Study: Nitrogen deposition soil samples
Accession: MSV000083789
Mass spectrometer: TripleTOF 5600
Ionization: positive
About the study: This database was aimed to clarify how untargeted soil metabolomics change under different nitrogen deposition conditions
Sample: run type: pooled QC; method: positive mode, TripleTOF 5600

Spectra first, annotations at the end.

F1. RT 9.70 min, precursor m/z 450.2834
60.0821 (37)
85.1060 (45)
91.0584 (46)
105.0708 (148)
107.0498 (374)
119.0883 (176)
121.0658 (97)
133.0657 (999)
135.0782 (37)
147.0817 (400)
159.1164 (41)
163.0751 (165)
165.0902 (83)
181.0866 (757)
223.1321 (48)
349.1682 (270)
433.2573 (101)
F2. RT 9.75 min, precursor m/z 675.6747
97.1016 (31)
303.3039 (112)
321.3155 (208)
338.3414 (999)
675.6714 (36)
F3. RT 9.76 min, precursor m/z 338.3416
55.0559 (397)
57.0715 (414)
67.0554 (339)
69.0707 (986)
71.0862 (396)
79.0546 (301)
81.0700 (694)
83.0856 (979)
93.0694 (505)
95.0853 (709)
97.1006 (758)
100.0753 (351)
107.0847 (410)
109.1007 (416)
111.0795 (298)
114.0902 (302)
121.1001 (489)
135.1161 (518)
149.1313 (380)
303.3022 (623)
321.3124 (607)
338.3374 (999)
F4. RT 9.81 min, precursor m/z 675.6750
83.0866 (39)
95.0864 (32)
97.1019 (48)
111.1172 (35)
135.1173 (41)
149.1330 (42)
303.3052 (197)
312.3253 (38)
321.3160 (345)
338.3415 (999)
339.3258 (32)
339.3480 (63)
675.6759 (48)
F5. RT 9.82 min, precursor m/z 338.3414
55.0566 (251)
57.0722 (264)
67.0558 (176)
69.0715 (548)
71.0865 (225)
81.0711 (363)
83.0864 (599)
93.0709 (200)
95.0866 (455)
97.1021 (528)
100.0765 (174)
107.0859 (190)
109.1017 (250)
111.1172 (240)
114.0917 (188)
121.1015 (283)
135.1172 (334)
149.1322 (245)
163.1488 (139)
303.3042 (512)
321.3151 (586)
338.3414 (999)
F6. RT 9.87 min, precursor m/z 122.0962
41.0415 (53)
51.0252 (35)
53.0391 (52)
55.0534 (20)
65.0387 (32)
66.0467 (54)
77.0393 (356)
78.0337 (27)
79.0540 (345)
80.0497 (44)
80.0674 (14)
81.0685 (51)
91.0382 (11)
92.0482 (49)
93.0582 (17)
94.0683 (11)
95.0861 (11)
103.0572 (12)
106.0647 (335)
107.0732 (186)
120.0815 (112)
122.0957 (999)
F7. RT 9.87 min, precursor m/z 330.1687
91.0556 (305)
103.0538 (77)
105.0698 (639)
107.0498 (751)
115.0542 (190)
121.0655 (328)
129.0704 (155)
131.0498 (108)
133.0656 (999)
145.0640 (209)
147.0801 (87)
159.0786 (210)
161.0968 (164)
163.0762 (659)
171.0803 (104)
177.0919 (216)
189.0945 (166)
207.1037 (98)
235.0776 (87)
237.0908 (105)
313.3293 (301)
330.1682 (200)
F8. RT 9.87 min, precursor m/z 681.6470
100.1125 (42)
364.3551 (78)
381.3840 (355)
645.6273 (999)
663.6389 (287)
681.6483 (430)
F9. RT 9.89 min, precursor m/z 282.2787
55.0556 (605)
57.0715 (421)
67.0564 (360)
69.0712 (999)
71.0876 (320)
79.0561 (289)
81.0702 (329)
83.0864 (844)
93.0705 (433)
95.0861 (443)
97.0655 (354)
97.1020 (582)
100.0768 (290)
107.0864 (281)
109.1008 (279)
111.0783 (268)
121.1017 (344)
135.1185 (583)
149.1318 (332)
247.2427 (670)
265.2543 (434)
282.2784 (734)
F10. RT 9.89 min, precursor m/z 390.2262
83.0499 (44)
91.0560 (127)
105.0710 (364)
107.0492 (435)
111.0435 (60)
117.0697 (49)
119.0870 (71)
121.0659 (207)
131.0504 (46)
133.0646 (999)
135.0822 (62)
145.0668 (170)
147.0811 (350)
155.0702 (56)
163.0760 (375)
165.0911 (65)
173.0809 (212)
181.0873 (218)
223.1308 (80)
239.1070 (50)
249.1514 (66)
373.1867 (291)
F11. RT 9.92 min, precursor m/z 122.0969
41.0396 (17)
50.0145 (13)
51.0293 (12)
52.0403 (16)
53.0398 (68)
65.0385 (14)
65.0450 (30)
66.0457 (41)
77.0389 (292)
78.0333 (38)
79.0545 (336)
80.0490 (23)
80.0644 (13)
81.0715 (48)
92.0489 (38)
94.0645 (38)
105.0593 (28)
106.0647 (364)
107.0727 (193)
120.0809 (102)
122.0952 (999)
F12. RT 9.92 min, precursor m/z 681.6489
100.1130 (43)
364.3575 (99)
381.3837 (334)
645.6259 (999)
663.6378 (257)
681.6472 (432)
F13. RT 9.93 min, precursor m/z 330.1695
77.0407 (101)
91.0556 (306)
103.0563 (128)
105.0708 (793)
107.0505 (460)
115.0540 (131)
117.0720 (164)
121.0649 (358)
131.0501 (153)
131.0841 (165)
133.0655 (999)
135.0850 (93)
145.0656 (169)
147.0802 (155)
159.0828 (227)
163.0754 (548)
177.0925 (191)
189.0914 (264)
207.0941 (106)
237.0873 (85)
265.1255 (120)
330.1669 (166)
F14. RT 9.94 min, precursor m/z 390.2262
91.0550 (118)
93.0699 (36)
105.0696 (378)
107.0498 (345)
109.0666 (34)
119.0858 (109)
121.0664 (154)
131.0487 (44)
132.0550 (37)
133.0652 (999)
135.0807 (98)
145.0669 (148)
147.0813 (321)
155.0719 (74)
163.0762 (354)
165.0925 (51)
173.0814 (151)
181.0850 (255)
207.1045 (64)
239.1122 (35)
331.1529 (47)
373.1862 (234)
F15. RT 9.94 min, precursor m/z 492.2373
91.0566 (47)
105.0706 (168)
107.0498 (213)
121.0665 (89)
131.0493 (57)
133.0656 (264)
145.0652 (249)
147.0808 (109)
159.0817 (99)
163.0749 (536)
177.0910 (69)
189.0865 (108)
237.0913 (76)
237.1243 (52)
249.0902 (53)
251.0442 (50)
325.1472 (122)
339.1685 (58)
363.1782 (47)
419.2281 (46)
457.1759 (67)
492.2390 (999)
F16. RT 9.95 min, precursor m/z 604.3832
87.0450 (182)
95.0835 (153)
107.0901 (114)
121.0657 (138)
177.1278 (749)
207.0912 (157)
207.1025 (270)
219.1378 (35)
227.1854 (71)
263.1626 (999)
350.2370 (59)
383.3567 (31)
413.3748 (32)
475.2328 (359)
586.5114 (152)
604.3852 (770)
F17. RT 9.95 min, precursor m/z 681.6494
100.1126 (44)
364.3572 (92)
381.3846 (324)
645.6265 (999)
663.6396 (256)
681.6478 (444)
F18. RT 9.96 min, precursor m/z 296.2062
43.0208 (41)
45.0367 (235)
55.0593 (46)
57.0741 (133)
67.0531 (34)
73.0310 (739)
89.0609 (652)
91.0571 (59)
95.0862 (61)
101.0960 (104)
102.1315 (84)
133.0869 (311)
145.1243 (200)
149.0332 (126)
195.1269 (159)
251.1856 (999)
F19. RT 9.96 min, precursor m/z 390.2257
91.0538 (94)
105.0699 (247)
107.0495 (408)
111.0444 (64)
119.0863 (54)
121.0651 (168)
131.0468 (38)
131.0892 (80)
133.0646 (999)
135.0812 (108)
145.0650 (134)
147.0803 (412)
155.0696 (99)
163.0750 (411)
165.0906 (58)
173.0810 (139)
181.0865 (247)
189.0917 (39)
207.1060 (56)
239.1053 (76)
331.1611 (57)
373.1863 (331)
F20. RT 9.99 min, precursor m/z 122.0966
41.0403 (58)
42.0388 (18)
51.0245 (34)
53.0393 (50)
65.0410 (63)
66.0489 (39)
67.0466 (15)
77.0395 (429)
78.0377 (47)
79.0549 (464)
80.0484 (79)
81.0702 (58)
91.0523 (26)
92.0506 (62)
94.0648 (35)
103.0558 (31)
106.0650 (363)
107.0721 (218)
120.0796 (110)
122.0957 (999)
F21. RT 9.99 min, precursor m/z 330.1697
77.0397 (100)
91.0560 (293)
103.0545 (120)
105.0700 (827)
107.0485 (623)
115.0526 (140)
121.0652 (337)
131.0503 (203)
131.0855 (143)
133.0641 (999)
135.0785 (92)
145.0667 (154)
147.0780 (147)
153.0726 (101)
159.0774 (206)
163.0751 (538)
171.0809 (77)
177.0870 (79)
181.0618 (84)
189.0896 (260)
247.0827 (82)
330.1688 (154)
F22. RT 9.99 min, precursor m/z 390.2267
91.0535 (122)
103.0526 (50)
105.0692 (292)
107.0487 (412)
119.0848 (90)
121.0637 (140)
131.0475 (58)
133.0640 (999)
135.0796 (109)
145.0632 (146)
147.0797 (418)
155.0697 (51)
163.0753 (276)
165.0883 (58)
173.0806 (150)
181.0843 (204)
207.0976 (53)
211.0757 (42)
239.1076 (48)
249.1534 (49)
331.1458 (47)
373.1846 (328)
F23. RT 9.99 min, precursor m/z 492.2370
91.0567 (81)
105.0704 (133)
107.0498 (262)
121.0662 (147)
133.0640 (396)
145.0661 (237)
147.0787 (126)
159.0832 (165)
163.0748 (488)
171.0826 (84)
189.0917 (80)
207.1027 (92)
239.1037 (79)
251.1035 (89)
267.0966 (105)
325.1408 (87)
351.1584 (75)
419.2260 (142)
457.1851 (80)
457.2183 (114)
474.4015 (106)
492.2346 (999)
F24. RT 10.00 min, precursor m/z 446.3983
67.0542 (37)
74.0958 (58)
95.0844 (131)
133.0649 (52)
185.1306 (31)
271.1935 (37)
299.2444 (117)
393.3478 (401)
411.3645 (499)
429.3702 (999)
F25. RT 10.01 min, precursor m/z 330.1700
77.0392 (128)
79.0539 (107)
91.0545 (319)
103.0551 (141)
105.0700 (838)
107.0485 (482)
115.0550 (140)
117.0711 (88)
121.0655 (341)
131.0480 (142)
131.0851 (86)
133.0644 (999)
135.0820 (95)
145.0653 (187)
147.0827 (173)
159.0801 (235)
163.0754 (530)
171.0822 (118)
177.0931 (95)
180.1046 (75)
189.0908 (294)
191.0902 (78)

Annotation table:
F1 (450.2834): Ion C25H40NO6+, likely [M+NH4]+ of C25H36O6; structure open.
Peaks: 105.0708 C8H9+ | 107.0498 C7H7O+ | 121.0658 C8H9O+ | 133.0657 C9H9O+ | 147.0817 C10H11O+ | 159.1164 C12H15+ | 163.0751 C10H11O2+ | 165.0902 C10H13O2+ | 181.0866 C10H13O3+ | 223.1321 C13H19O3+ | 433.2573 C25H37O6+
F2 (675.6747): Ion formula C44H87N2O2+; adduct and structure open.
Peaks: 303.3039 C22H39+ | 321.3155 C22H41O+ | 338.3414 C22H44NO+ | 675.6714 precursor
F3 (338.3416): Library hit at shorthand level: FA 22:1 amide | C22H43NO | [M+H]+.
Peaks: 67.0554 C5H7+ | 69.0707 C5H9+ | 71.0862 C5H11+ | 79.0546 C6H7+ | 81.0700 C6H9+ | 83.0856 C6H11+ | 93.0694 C7H9+ | 95.0853 C7H11+ | 97.1006 C7H13+ | 100.0753 C5H10NO+ | 107.0847 C8H11+ | 109.1007 C8H13+ | 111.0795 C7H11O+ | 114.0902 C6H12NO+ | 121.1001 C9H13+ | 135.1161 C10H15+ | 149.1313 C11H17+
F4 (675.6750): Ion formula C44H87N2O2+; adduct and structure open.
Peaks: 97.1019 C7H13+ | 135.1173 C10H15+ | 149.1330 C11H17+ | 303.3052 C22H39+ | 321.3160 C22H41O+ | 338.3415 C22H44NO+ | 675.6759 precursor
F5 (338.3414): Ion formula C22H44NO+; adduct and structure open. Likely class: Fatty Acyls.
Peaks: 71.0865 C5H11+ | 81.0711 C6H9+ | 83.0864 C6H11+ | 93.0709 C7H9+ | 95.0866 C7H11+ | 97.1021 C7H13+ | 100.0765 C5H10NO+ | 107.0859 C8H11+ | 109.1017 C8H13+ | 111.1172 C8H15+ | 114.0917 C6H12NO+ | 121.1015 C9H13+ | 135.1172 C10H15+ | 149.1322 C11H17+ | 163.1488 C12H19+ | 303.3042 C22H39+ | 321.3151 C22H41O+ | 338.3414 precursor
F6 (122.0962): Ion C8H12N+, likely [M+H]+ of C8H11N; structure open.
Chance of each structure for C8H11N [M+H]+: 2,4,6-Trimethylpyridine, Cc1cc(C)nc(C)c1 (0.28) | 2,3,6-trimethylpyridine, Cc1ccc(C)c(C)n1 (0.06) | 2,3,5-Trimethylpyridine, Cc1cnc(C)c(C)c1 (0.04) | something else (0.62)
Peaks: 53.0391 C4H5+ | 55.0534 C4H7+ | 65.0387 C5H5+ | 77.0393 C6H5+ | 78.0337 C5H4N+ | 79.0540 C6H7+ | 80.0497 C5H6N+ | 92.0482 C6H6N+ | 106.0647 C7H8N+ | 122.0957 precursor
F7 (330.1687): Formula C19H20O4, ion [M+NH4]+. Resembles 2,2`-{Methylenebis[(4,1-phenylene)oxymethylene]}bis(oxirane) (c1cc(OCC2CO2)ccc1Cc1ccc(OCC2CO2)cc1) but not peak for peak; possibly an isomer.
Peaks: 91.0556 C7H7+ | 103.0538 C8H7+ | 107.0498 C7H7O+ | 115.0542 C9H7+ | 121.0655 C8H9O+ | 129.0704 C10H9+ | 133.0656 C9H9O+ | 145.0640 C10H9O+ | 147.0801 C10H11O+ | 163.0762 C10H11O2+ | 171.0803 C12H11O+ | 235.0776 C16H11O2+ | 237.0908 C16H13O2+ | 330.1682 precursor
F8 (681.6470): Ion C42H85N2O4+, likely [M+H]+ of C42H84N2O4; structure open.
Chance of each structure for C42H84N2O4 [M+H]+: CCCCCCC(O)CCCCCCCCCCC(=O)NCCCCCCNC(=O)CCCCCCCCCCC(O)CCCCCC (0.46) | CCCCCCCCC(O)CCCCCCCCC(=O)NCCCCCCNC(=O)CCCCCCCCC(O)CCCCCCCC (0.05) | something else (0.49)
Peaks: 100.1125 C6H14N+ | 364.3551 C24H46NO+ | 381.3840 C24H49N2O+ | 645.6273 C42H81N2O2+ | 663.6389 C42H83N2O3+ | 681.6483 precursor
F9 (282.2787): Ion formula C18H36NO+; adduct and structure open. Possibly formed in the source.
Peaks: 55.0556 C4H7+ | 69.0712 C5H9+ | 81.0702 C6H9+ | 83.0864 C6H11+ | 93.0705 C7H9+ | 95.0861 C7H11+ | 97.0655 C6H9O+ | 97.1020 C7H13+ | 100.0768 C5H10NO+ | 107.0864 C8H11+ | 109.1008 C8H13+ | 121.1017 C9H13+ | 149.1318 C11H17+ | 247.2427 C18H31+ | 265.2543 C18H33O+ | 282.2784 precursor
F10 (390.2262): Ion formula C22H32NO5+; adduct and structure open.
Peaks: 83.0499 C5H7O+ | 105.0710 C8H9+ | 107.0492 C7H7O+ | 111.0435 C6H7O2+ | 117.0697 C9H9+ | 121.0659 C8H9O+ | 131.0504 C9H7O+ | 133.0646 C9H9O+ | 147.0811 C10H11O+ | 155.0702 C8H11O3+ | 163.0760 C10H11O2+ | 165.0911 C10H13O2+ | 173.0809 C8H13O4+ | 181.0873 C10H13O3+
F11 (122.0969): Ion C8H12N+, likely [M+H]+ of C8H11N; structure open.
Chance of each structure for C8H11N [M+H]+: 2,4,6-Trimethylpyridine, Cc1cc(C)nc(C)c1 (0.28) | 2,3,6-trimethylpyridine, Cc1ccc(C)c(C)n1 (0.06) | 2,3,5-Trimethylpyridine, Cc1cnc(C)c(C)c1 (0.04) | something else (0.62)
Peaks: 41.0396 C3H5+ | 53.0398 C4H5+ | 77.0389 C6H5+ | 78.0333 C5H4N+ | 79.0545 C6H7+ | 80.0490 C5H6N+ | 92.0489 C6H6N+ | 94.0645 C6H8N+ | 106.0647 C7H8N+ | 122.0952 precursor
F12 (681.6489): Ion C42H85N2O4+, likely [M+H]+ of C42H84N2O4; structure open.
Chance of each structure for C42H84N2O4 [M+H]+: CCCCCCC(O)CCCCCCCCCCC(=O)NCCCCCCNC(=O)CCCCCCCCCCC(O)CCCCCC (0.46) | CCCCCCCCC(O)CCCCCCCCC(=O)NCCCCCCNC(=O)CCCCCCCCC(O)CCCCCCCC (0.05) | something else (0.49)
Peaks: 100.1130 C6H14N+ | 364.3575 C24H46NO+ | 381.3837 C24H49N2O+ | 645.6259 C42H81N2O2+ | 663.6378 C42H83N2O3+ | 681.6472 precursor
F13 (330.1695): [M+NH4]+ of C19H20O4. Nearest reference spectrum 2,2`-{Methylenebis[(4,1-phenylene)oxymethylene]}bis(oxirane), c1(Cc2ccc(OCC3CO3)cc2)ccc(OCC2CO2)cc1; the fit is partial, so an isomer is as likely.
Peaks: 91.0556 C7H7+ | 107.0505 C7H7O+ | 115.0540 C9H7+ | 121.0649 C8H9O+ | 133.0655 C9H9O+ | 145.0656 C10H9O+ | 147.0802 C10H11O+ | 163.0754 C10H11O2+ | 189.0914 C12H13O2+ | 330.1669 precursor
F14 (390.2262): Ion formula C22H32NO5+; adduct and structure open.
Peaks: 91.0550 C7H7+ | 105.0696 C8H9+ | 107.0498 C7H7O+ | 119.0858 C9H11+ | 131.0487 C9H7O+ | 133.0652 C9H9O+ | 135.0807 C9H11O+ | 147.0813 C10H11O+ | 163.0762 C10H11O2+ | 165.0925 C10H13O2+ | 173.0814 C8H13O4+ | 181.0850 C10H13O3+ | 331.1529 C19H23O5+
F15 (492.2373): Ion formula C29H34NO6+; adduct and structure open.
Peaks: 105.0706 C8H9+ | 107.0498 C7H7O+ | 131.0493 C9H7O+ | 133.0656 C9H9O+ | 145.0652 C10H9O+ | 147.0808 C10H11O+ | 159.0817 C11H11O+ | 163.0749 C10H11O2+ | 177.0910 C11H13O2+ | 237.0913 C16H13O2+ | 249.0902 C17H13O2+ | 363.1782 C20H27O6+ | 492.2390 precursor
F16 (604.3832): Cc1cc(CCC(=O)OCCOCCOCCOC(=O)CCc2cc(C)c(O)c(C(C)(C)C)c2)cc(C(C)(C)C)c1O or a close isomer (C34H50O8, [M+NH4]+).
Chance of each structure for C34H50O8 [M+NH4]+: Cc1cc(CCC(=O)OCCOCCOCCOC(=O)CCc2cc(C)c(O)c(C(C)(C)C)c2)cc(C(C)(C)C)c1O (0.38) | Cc1cc(O)c(C(C)(C)C)cc1CCC(=O)OCCOCCOCCOC(=O)CCc1cc(C(C)(C)C)c(O)cc1C (0.05) | something else (0.57)
Peaks: 87.0450 C4H7O2+ | 121.0657 C8H9O+ | 177.1278 C12H17O+ | 207.1025 C12H15O3+ | 263.1626 C16H23O3+ | 475.2328 C26H35O8+ | 604.3852 precursor
F17 (681.6494): Ion formula C42H85N2O4+; adduct and structure open.
Peaks: 100.1126 C6H14N+ | 364.3572 C24H46NO+ | 381.3846 C24H49N2O+ | 645.6265 C42H81N2O2+ | 663.6396 C42H83N2O3+ | 681.6478 precursor
F18 (296.2062): Ion C13H30NO6+, likely [M+NH4]+ of C13H26O6; structure open.
Chance of each structure for C13H26O6 [M+NH4]+: CCCCOCCOCCOCCOCCOC=O (in silico) (0.22) | something else (0.78)
Peaks: 89.0609 C4H9O2+ | 95.0862 C7H11+ | 101.0960 C6H13O+ | 133.0869 C6H13O3+ | 251.1856 C12H27O5+
F19 (390.2257): Ion formula C22H32NO5+; adduct and structure open.
Peaks: 91.0538 C7H7+ | 105.0699 C8H9+ | 107.0495 C7H7O+ | 111.0444 C6H7O2+ | 119.0863 C9H11+ | 121.0651 C8H9O+ | 133.0646 C9H9O+ | 135.0812 C9H11O+ | 145.0650 C10H9O+ | 147.0803 C10H11O+ | 155.0696 C8H11O3+ | 163.0750 C10H11O2+ | 165.0906 C10H13O2+ | 173.0810 C8H13O4+ | 181.0865 C10H13O3+
F20 (122.0966): Ion C8H12N+, likely [M+H]+ of C8H11N; structure open.
Chance of each structure for C8H11N [M+H]+: 2,4,6-Trimethylpyridine, Cc1cc(C)nc(C)c1 (0.28) | 2,3,6-trimethylpyridine, Cc1ccc(C)c(C)n1 (0.06) | 2,3,5-Trimethylpyridine, Cc1cnc(C)c(C)c1 (0.04) | something else (0.62)
Peaks: 53.0393 C4H5+ | 77.0395 C6H5+ | 79.0549 C6H7+ | 80.0484 C5H6N+ | 81.0702 C6H9+ | 92.0506 C6H6N+ | 94.0648 C6H8N+ | 106.0650 C7H8N+ | 122.0957 precursor
F21 (330.1697): Tentative: 2,2`-{Methylenebis[(4,1-phenylene)oxymethylene]}bis(oxirane) (C19H20O4, [M+NH4]+), c1cc(OCC2CO2)ccc1Cc1ccc(OCC2CO2)cc1, or a close isomer.
Peaks: 77.0397 C6H5+ | 103.0545 C8H7+ | 107.0485 C7H7O+ | 121.0652 C8H9O+ | 133.0641 C9H9O+ | 163.0751 C10H11O2+ | 171.0809 C12H11O+ | 330.1688 precursor
F22 (390.2267): Ion formula C22H32NO5+; adduct and structure open.
Peaks: 91.0535 C7H7+ | 105.0692 C8H9+ | 107.0487 C7H7O+ | 119.0848 C9H11+ | 121.0637 C8H9O+ | 133.0640 C9H9O+ | 135.0796 C9H11O+ | 147.0797 C10H11O+ | 155.0697 C8H11O3+ | 163.0753 C10H11O2+ | 173.0806 C8H13O4+ | 211.0757 C14H11O2+
F23 (492.2370): Ion C29H34NO6+, likely [M+NH4]+ of C29H30O6; structure open.
Chance of each structure for C29H30O6 [M+NH4]+: c1ccc(OCC2CO2)c(Cc2cccc(Cc3ccccc3OCC3CO3)c2OCC2CO2)c1 (0.09) | CC(c1ccc(OCC2CO2)cc1)(c1ccc(OCC2CO2)cc1)c1ccc(OCC2CO2)cc1 (0.06) | c1cc(OCC2CO2)ccc1Cc1ccc(Cc2ccc(OCC3CO3)cc2)c(OCC2CO2)c1 (0.04) | something else (0.81)
Peaks: 105.0704 C8H9+ | 107.0498 C7H7O+ | 121.0662 C8H9O+ | 133.0640 C9H9O+ | 145.0661 C10H9O+ | 163.0748 C10H11O2+ | 189.0917 C12H13O2+ | 207.1027 C12H15O3+ | 351.1584 C22H23O4+ | 492.2346 precursor
F24 (446.3983): Ion C29H52NO2+, likely [M+NH4]+ of C29H48O2; structure open.
Chance of each structure for C29H48O2 [M+NH4]+: CCC(CCC(C)C1CCC2C3C(=O)C=C4CC(O)CCC4(C)C3CCC12C)C(C)C (0.26) | Stigmastane-3,6-dione, CCC(CCC(C)C1CCC2C3CC(=O)C4CC(=O)CCC4(C)C3CCC12C)C(C)C (0.10) | CCC12C3=CCC4CC(=O)CCC4(C)C3CCC1(C)C(C(C)CCCC(C)C)CC2O (0.08) | CC(=O)C1CC2(C)C(CCC3C2CCC2(C)C(C(C)CCCC(C)C)CCC32)CC1=O (0.07) | CC(=O)C1CC2CCC3C(CCC4(C)C(C(C)CCCC(C)C)CCC34)C2(C)CC1=O (0.05) | something else (0.44)
Peaks: 95.0844 C7H11+ | 133.0649 C9H9O+ | 411.3645 C29H47O+ | 429.3702 C29H49O2+
F25 (330.1700): Level 3: C19H20O4 | [M+NH4]+ | 2,2`-{Methylenebis[(4,1-phenylene)oxymethylene]}bis(oxirane) or isomer | c1cc(Cc2ccc(OCC3CO3)cc2)ccc1OCC1CO1.
Peaks: 77.0392 C6H5+ | 79.0539 C6H7+ | 91.0545 C7H7+ | 103.0551 C8H7+ | 107.0485 C7H7O+ | 115.0550 C9H7+ | 117.0711 C9H9+ | 121.0655 C8H9O+ | 133.0644 C9H9O+ | 145.0653 C10H9O+ | 159.0801 C11H11O+ | 163.0754 C10H11O2+ | 189.0908 C12H13O2+
